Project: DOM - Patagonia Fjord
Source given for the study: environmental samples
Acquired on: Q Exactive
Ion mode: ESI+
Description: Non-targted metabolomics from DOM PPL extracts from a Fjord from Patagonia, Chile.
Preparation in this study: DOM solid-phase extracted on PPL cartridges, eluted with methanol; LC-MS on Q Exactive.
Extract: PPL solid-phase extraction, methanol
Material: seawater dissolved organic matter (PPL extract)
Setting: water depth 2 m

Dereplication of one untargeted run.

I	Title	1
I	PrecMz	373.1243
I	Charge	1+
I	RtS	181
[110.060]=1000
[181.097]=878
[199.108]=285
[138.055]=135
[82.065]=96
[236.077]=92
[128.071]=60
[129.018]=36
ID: Ion formula probably C15H21N2O9+. (p = 0.79).
Fragment ions: 82.065 C5H8N+; 110.060 C6H8NO+; 128.071 C6H10NO2+; 138.055 C7H8NO2+; 181.097 C9H13N2O2+; 199.108 C9H15N2O3+; 236.077 C8H14NO7+

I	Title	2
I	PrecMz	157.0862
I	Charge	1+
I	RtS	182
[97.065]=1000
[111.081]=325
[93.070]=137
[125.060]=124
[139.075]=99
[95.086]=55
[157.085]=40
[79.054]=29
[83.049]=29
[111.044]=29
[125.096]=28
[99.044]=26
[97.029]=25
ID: Likely formula C8H12O3 ([M+H]+, ion C8H13O3+). Class: Lactones. (p = 0.92).
Possible structures for C8H12O3 [M+H]+ (probability): 4-(3-oxobutyl)oxolan-2-one, CC(=O)CCC1COC(=O)C1, p=12%; 5-(3-oxobutyl)oxolan-2-one, CC(=O)CCC1CCC(=O)O1, p=7%; 5,5-dimethyl-3,3a,6,6a-tetrahydrofuro[3,2-b]furan-2-one, CC1(C)CC2OC(=O)CC2O1, p=6%; none of these, p=75%
Fragment ions: 93.070 C7H9+; 95.086 C7H11+; 97.065 C6H9O+; 111.081 C7H11O+; 125.060 C7H9O2+; 139.075 C8H11O2+; 157.085 precursor

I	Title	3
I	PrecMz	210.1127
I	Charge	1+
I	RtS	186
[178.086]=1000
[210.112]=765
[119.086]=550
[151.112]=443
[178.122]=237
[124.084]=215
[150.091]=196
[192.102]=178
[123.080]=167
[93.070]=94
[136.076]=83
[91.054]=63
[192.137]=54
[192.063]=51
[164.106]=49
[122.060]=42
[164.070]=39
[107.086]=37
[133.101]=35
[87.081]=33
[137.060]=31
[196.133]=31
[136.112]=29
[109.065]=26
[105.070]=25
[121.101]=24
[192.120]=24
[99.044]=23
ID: Likely formula C11H15NO3 ([M+H]+, ion C11H16NO3+). (p = 0.83).
Fragment ions: 91.054 C7H7+; 93.070 C7H9+; 119.086 C9H11+; 122.060 C7H8NO+; 136.076 C8H10NO+; 150.091 C9H12NO+; 151.112 C10H15O+; 178.086 C10H12NO2+; 192.102 C11H14NO2+; 210.112 precursor
